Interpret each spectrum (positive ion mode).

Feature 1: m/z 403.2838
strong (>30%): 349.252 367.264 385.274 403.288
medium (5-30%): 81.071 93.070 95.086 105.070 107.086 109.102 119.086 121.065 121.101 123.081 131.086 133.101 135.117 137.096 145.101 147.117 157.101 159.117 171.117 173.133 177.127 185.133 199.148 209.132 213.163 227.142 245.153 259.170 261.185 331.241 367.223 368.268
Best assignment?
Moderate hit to terpestacin, CC1=CCC2(C)C(=O)C(O)=C(C(C)CO)C2CC=C(C)C(O)CCC(C)=CCC1; C25H38O4 as [M+H]+. The formula is firmer than the structure. Observed at 275 s.
Peak formulas, by exact mass: 95.086 C7H11+; 105.070 C8H9+; 107.086 C8H11+; 109.102 C8H13+; 119.086 C9H11+; 121.101 C9H13+; 131.086 C10H11+; 133.101 C10H13+; 135.117 C10H15+; 145.101 C11H13+; 147.117 C11H15+; 157.101 C12H13+; 159.117 C12H15+; 171.117 C13H15+; 173.133 C13H17+; 185.133 C14H17+; 199.148 C15H19+; 349.252 C25H33O+ (loss of 3 H2O); 367.264 C25H35O2+ (loss of 2 H2O); 385.274 C25H37O3+ (loss of H2O); 403.288 C25H39O4+ precursor

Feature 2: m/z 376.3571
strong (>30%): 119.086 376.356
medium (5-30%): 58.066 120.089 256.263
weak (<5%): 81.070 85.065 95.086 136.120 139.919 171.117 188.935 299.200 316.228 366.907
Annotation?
The ion is C25H46NO+. Class: Benzene and substituted derivatives. Estimated probability 0.99. Observed at 330 s.
Peak formulas, by exact mass: 58.066 C3H8N+; 95.086 C7H11+; 119.086 C9H11+; 171.117 C13H15+; 376.356 C25H46NO+ precursor
Candidates for C25H46NO [M]+, with the chance of each: CCc1ccc(C[N+](C)(C)CCCCCCCCCCCCCCO)cc1 (in silico): 0.12; other: 0.88

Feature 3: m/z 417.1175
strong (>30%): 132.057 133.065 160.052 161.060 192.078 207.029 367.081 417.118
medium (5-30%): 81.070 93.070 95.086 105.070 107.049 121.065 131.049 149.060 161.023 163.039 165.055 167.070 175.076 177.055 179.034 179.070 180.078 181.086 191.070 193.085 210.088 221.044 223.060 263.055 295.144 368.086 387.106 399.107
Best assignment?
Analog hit: Cleomiscosin A | COc1cc(C2Oc3c(OC)cc4ccc(=O)oc4c3OC2CO)ccc1O | [M+H]+ | delta +30.0106 | +CH2O. (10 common, 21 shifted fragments) That gives C21H20O9 ([M+H]+). The formula is firmer than the structure. Observed at 226 s.
Peak formulas, by exact mass: 105.070 C8H9+; 107.049 C7H7O+; 121.065 C8H9O+; 131.049 C9H7O+; 132.057 C9H8O+•; 133.065 C9H9O+; 149.060 C9H9O2+; 160.052 C10H8O2+•; 161.023 C9H5O3+; 161.060 C10H9O2+; 163.039 C9H7O3+; 165.055 C9H9O3+; 167.070 C9H11O3+; 175.076 C11H11O2+; 177.055 C10H9O3+; 179.034 C9H7O4+; 179.070 C10H11O3+; 180.078 C10H12O3+•; 191.070 C11H11O3+; 192.078 C11H12O3+•; 193.085 C11H13O3+; 207.029 C10H7O5+; 263.055 C13H11O6+; 367.081 C20H15O7+ (loss of CH6O2); 399.107 C21H19O8+ (loss of H2O); 417.118 C21H21O9+ precursor

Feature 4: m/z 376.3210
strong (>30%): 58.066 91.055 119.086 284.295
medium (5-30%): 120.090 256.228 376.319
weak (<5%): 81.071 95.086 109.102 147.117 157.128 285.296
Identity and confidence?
C24H42NO2+; most likely C24H42NO2 as [M]+. No structure assigned. Estimated probability 0.77. Observed at 342 s.
Peak formulas, by exact mass: 58.066 C3H8N+; 91.055 C7H7+; 119.086 C9H11+; 147.117 C11H15+; 256.228 C15H30NO2+; 284.295 C18H38NO+ (loss of C6H4O); 376.319 C24H42NO2+ precursor
Candidates for C24H42NO2 [M]+, with the chance of each: CCc1ccc(C[N+](C)(C)CCCCCCCCCCCCC(=O)O)cc1 (in silico): 0.13; other: 0.87

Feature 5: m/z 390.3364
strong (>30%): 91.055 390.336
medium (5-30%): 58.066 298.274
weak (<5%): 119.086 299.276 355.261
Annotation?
C25H44NO2+; most likely C25H44NO2 as [M]+. No structure assigned. Estimated probability 0.95. Observed at 333 s.
Peak formulas, by exact mass: 58.066 C3H8N+; 91.055 C7H7+; 119.086 C9H11+; 298.274 C18H36NO2+ (loss of C7H8); 390.336 C25H44NO2+ precursor
Candidates for C25H44NO2 [M]+, with the chance of each: C[N+](C)(CCCCCCCCCCCCCCCC(=O)O)Cc1ccccc1 (in silico): 0.20; COC(=O)CCCCCCCCCCCCCC[N+](C)(C)Cc1ccccc1 (in silico): 0.03; other: 0.77

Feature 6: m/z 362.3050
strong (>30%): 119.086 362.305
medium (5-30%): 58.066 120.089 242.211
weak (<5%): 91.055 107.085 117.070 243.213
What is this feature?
The ion is C23H40NO2+. Estimated probability 1.00. Observed at 292 s.
Peak formulas, by exact mass: 58.066 C3H8N+; 119.086 C9H11+; 242.211 C14H28NO2+; 362.305 C23H40NO2+ precursor

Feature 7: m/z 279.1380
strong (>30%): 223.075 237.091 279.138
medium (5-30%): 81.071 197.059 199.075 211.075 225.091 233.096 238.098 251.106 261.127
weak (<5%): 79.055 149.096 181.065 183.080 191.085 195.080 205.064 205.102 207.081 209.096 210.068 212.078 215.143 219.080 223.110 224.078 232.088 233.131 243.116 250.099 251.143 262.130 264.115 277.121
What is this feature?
The ion is C19H19O2+. Estimated probability 1.00. Observed at 223 s.
Peak formulas, by exact mass: 79.055 C6H7+; 81.071 C6H9+; 149.096 C10H13O+; 181.065 C13H9O+ (loss of C6H10O); 183.080 C13H11O+ (loss of C6H8O); 191.085 C15H11+ (loss of C4H8O2); 195.080 C14H11O+ (loss of C5H8O); 197.059 C13H9O2+ (loss of C6H10); 199.075 C13H11O2+ (loss of C6H8); 205.102 C16H13+ (loss of C3H6O2); 207.081 C15H11O+ (loss of C4H8O); 209.096 C15H13O+ (loss of C4H6O); 211.075 C14H11O2+ (loss of C5H8); 219.080 C16H11O+ (loss of C3H8O); 223.075 C15H11O2+ (loss of C4H8); 225.091 C15H13O2+ (loss of C4H6); 233.096 C17H13O+ (loss of C2H6O); 237.091 C16H13O2+ (loss of C3H6); 250.099 C17H14O2+•; 251.106 C17H15O2+ (loss of C2H4); 251.143 C18H19O+ (loss of CO); 261.127 C19H17O+ (loss of H2O); 279.138 C19H19O2+ precursor

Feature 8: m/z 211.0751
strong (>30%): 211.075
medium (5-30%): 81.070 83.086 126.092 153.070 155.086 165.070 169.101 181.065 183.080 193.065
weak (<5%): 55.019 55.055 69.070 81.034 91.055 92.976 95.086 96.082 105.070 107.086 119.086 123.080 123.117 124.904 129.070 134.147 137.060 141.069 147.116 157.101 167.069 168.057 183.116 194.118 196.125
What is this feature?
The ion is C14H11O2+. Estimated probability 0.99. Observed at 201 s.
Peak formulas, by exact mass: 55.019 C3H3O+; 81.034 C5H5O+; 91.055 C7H7+; 129.070 C10H9+ (loss of C4H2O2); 141.069 C11H9+ (loss of C3H2O2); 153.070 C12H9+ (loss of C2H2O2); 155.086 C12H11+ (loss of C2O2); 165.070 C13H9+ (loss of CH2O2); 168.057 C12H8O+•; 181.065 C13H9O+ (loss of CH2O); 183.080 C13H11O+ (loss of CO); 193.065 C14H9O+ (loss of H2O); 211.075 C14H11O2+ precursor

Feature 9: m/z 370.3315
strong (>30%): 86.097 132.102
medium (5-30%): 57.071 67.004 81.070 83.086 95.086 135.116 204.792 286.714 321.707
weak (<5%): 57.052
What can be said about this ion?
C22H44NO3+; most likely C22H43NO3 as [M+H]+. No structure assigned. Estimated probability 0.97. Observed at 488 s.
Peak formulas, by exact mass: 57.071 C4H9+; 81.070 C6H9+; 83.086 C6H11+; 86.097 C5H12N+; 95.086 C7H11+; 132.102 C6H14NO2+; 135.116 C10H15+
Candidates for C22H43NO3 [M+H]+, with the chance of each: Leu-C16:0, CCCCCCCCCCCCCCCC(=O)NC(CC(C)C)C(=O)O: 0.30; N-Palmitoyl isoleucine, CCCCCCCCCCCCCCCC(=O)NC(C(=O)O)C(C)CC: 0.09; other: 0.61

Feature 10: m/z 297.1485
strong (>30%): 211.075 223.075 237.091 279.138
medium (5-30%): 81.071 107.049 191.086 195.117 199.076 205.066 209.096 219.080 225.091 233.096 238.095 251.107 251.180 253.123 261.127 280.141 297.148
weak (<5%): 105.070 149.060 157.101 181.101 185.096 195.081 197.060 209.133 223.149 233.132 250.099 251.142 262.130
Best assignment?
The ion is C19H21O3+. Estimated probability 1.00. Observed at 224 s.
Peak formulas, by exact mass: 81.071 C6H9+; 107.049 C7H7O+; 149.060 C9H9O2+; 181.101 C14H13+; 185.096 C13H13O+; 191.086 C15H11+; 195.081 C14H11O+; 195.117 C15H15+; 197.060 C13H9O2+; 199.076 C13H11O2+ (loss of C6H10O); 209.096 C15H13O+ (loss of C4H8O2); 211.075 C14H11O2+ (loss of C5H10O); 219.080 C16H11O+ (loss of C3H10O2); 223.075 C15H11O2+ (loss of C4H10O); 225.091 C15H13O2+ (loss of C4H8O); 233.096 C17H13O+ (loss of C2H8O2); 233.132 C18H17+ (loss of CH2O2 + H2O); 237.091 C16H13O2+ (loss of C3H8O); 251.107 C17H15O2+ (loss of C2H6O); 253.123 C17H17O2+ (loss of C2H4O); 261.127 C19H17O+ (loss of 2 H2O); 279.138 C19H19O2+ (loss of H2O); 297.148 C19H21O3+ precursor

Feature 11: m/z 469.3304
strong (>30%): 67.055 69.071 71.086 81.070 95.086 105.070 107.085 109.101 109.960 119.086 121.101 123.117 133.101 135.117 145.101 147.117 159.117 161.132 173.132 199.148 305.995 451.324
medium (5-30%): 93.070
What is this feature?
C30H45O4+; most likely C30H44O4 as [M+H]+. No structure assigned. Class: Prenol lipids. Estimated probability 0.80. Observed at 300 s.
Peak formulas, by exact mass: 67.055 C5H7+; 69.071 C5H9+; 71.086 C5H11+; 81.070 C6H9+; 93.070 C7H9+; 95.086 C7H11+; 105.070 C8H9+; 107.085 C8H11+; 109.101 C8H13+; 119.086 C9H11+; 121.101 C9H13+; 123.117 C9H15+; 133.101 C10H13+; 135.117 C10H15+; 145.101 C11H13+; 147.117 C11H15+; 159.117 C12H15+; 161.132 C12H17+; 173.132 C13H17+; 199.148 C15H19+

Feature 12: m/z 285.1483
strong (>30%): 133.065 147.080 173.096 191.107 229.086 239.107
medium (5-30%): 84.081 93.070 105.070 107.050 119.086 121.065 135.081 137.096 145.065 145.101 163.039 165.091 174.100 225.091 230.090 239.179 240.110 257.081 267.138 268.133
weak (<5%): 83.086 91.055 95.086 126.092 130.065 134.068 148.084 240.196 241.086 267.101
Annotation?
Formula only (level 4): ion C18H21O3+; adduct uncertain. Observed at 192 s.
Peak formulas, by exact mass: 93.070 C7H9+; 105.070 C8H9+; 107.050 C7H7O+; 119.086 C9H11+; 121.065 C8H9O+; 133.065 C9H9O+; 135.081 C9H11O+; 137.096 C9H13O+; 145.065 C10H9O+; 145.101 C11H13+; 147.080 C10H11O+; 163.039 C9H7O3+; 165.091 C10H13O2+; 173.096 C12H13O+; 191.107 C12H15O2+ (loss of C6H6O); 225.091 C15H13O2+ (loss of C3H8O); 229.086 C14H13O3+ (loss of C4H8); 239.107 C16H15O2+ (loss of C2H6O); 267.138 C18H19O2+ (loss of H2O)

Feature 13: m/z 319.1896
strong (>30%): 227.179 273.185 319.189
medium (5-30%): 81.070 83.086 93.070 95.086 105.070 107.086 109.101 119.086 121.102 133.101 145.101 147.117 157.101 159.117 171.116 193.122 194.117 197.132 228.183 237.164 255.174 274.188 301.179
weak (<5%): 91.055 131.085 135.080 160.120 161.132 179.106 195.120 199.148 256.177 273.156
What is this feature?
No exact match. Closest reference: Gibberellin A12, C=C1CC23CC1CCC2C1(C)CCCC(C)(C(=O)O)C1C3C(=O)O ([M+H]+ 333.2060), shifted by -14.0157 (-CH2). (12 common, 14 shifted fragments) Formula C19H26O4, [M+H]+. The formula is firmer than the structure. Observed at 238 s.
Peak formulas, by exact mass: 81.070 C6H9+; 91.055 C7H7+; 93.070 C7H9+; 95.086 C7H11+; 105.070 C8H9+; 107.086 C8H11+; 109.101 C8H13+; 119.086 C9H11+; 121.102 C9H13+; 131.085 C10H11+; 133.101 C10H13+; 145.101 C11H13+; 147.117 C11H15+; 157.101 C12H13+; 159.117 C12H15+; 161.132 C12H17+; 171.116 C13H15+; 179.106 C11H15O2+; 193.122 C12H17O2+; 199.148 C15H19+; 227.179 C17H23+ (loss of C2H4O4); 255.174 C18H23O+ (loss of CH2O2 + H2O); 273.185 C18H25O2+ (loss of CH2O2); 301.179 C19H25O3+ (loss of H2O); 319.189 C19H27O4+ precursor

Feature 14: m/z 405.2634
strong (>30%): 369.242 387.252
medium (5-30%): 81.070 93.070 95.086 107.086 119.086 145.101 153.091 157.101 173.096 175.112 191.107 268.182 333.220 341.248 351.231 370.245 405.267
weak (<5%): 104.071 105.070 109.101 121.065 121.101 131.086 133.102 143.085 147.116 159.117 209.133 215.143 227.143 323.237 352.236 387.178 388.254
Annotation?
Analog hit: 3alpha,6beta,7beta,12alpha-Tetrahydroxy-5beta-cholan-24-oic Acid | CC(CCC(=O)O)C1CCC2C3C(O)C(O)C4CC(O)CCC4(C)C3CC(O)C12C | [M+H-2H2O]+ | delta +15.9949 | +O. (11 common, 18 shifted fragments) That gives C24H37O5+. The scaffold is a hypothesis. Observed at 253 s.
Peak formulas, by exact mass: 95.086 C7H11+; 105.070 C8H9+; 107.086 C8H11+; 119.086 C9H11+; 121.065 C8H9O+; 131.086 C10H11+; 133.102 C10H13+; 143.085 C11H11+; 145.101 C11H13+; 147.116 C11H15+; 157.101 C12H13+; 159.117 C12H15+; 173.096 C12H13O+; 175.112 C12H15O+; 191.107 C12H15O2+; 209.133 C16H17+; 215.143 C15H19O+; 227.143 C16H19O+; 268.182 C19H24O+•; 323.237 C23H31O+ (loss of CH6O4); 341.248 C23H33O2+ (loss of CH2O2 + H2O); 351.231 C24H31O2+ (loss of 3 H2O); 369.242 C24H33O3+ (loss of 2 H2O); 387.252 C24H35O4+ (loss of H2O); 405.267 C24H37O5+ precursor

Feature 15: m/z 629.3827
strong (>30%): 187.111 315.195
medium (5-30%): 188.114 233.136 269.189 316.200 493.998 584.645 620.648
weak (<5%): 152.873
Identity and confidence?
The ion is C40H53O6+. Class: Prenol lipids. Estimated probability 0.96. Observed at 364 s.
Peak formulas, by exact mass: 187.111 C13H15O+; 315.195 C20H27O3+

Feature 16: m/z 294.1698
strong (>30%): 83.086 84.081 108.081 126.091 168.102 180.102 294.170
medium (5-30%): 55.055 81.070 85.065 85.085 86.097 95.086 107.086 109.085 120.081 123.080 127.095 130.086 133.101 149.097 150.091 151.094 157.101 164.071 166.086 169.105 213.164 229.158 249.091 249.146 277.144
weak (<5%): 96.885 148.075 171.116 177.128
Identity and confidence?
The ion is C16H24NO4+. Estimated probability 0.99. Observed at 198 s.
Peak formulas, by exact mass: 55.055 C4H7+; 81.070 C6H9+; 83.086 C6H11+; 84.081 C5H10N+; 85.065 C5H9O+; 86.097 C5H12N+; 95.086 C7H11+; 107.086 C8H11+; 108.081 C7H10N+; 120.081 C8H10N+; 123.080 C8H11O+; 126.091 C7H12NO+; 130.086 C6H12NO2+; 133.101 C10H13+; 148.075 C9H10NO+; 149.097 C10H13O+; 150.091 C9H12NO+; 157.101 C12H13+; 164.071 C9H10NO2+; 166.086 C9H12NO2+; 168.102 C9H14NO2+; 171.116 C13H15+; 177.128 C12H17O+; 180.102 C10H14NO2+; 277.144 C16H21O4+ (loss of NH3); 294.170 C16H24NO4+ precursor

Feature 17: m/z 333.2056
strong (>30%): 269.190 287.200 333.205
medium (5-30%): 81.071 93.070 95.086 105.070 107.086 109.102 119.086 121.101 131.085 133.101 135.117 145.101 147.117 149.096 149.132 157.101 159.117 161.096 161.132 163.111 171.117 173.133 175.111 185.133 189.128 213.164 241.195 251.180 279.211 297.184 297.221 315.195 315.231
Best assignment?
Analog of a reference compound (C=CC1(C)CC(O)C2(CCC3C(C)(C(=O)O)CCCC3(C)C2=O)C1); mass difference -2.0157, -H2. (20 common, 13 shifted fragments) Formula C20H28O4, [M+H]+. Treat the relationship as a lead only. Observed at 255 s.
Peak formulas, by exact mass: 105.070 C8H9+; 107.086 C8H11+; 109.102 C8H13+; 119.086 C9H11+; 121.101 C9H13+; 131.085 C10H11+; 133.101 C10H13+; 135.117 C10H15+; 145.101 C11H13+; 147.117 C11H15+; 149.096 C10H13O+; 149.132 C11H17+; 157.101 C12H13+; 159.117 C12H15+; 161.096 C11H13O+; 161.132 C12H17+; 163.111 C11H15O+; 171.117 C13H15+; 173.133 C13H17+; 185.133 C14H17+; 189.128 C13H17O+; 213.164 C16H21+; 241.195 C18H25+ (loss of C2H4O4); 251.180 C19H23+ (loss of CH6O4); 269.190 C19H25O+ (loss of CH2O2 + H2O); 287.200 C19H27O2+ (loss of CH2O2); 297.184 C20H25O2+ (loss of 2 H2O); 315.195 C20H27O3+ (loss of H2O); 333.205 C20H29O4+ precursor

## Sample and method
Organism or sample type: Rattus norvegicus
Mass spectrometer: Q Exactive
Sample metadata: latitude and longitude as deposited: 42.06 N, 87.67 W; method: C18 reverse phase, positive mode, Q Exactive; time: time point 2; extract: methanol-water methanol-water (1:1); treatment: prebiotic diet (GOS and polydextrose); strain: Sprague Dawley; material: feces
Title: ONR Primary - Stool and Plasma
Tags: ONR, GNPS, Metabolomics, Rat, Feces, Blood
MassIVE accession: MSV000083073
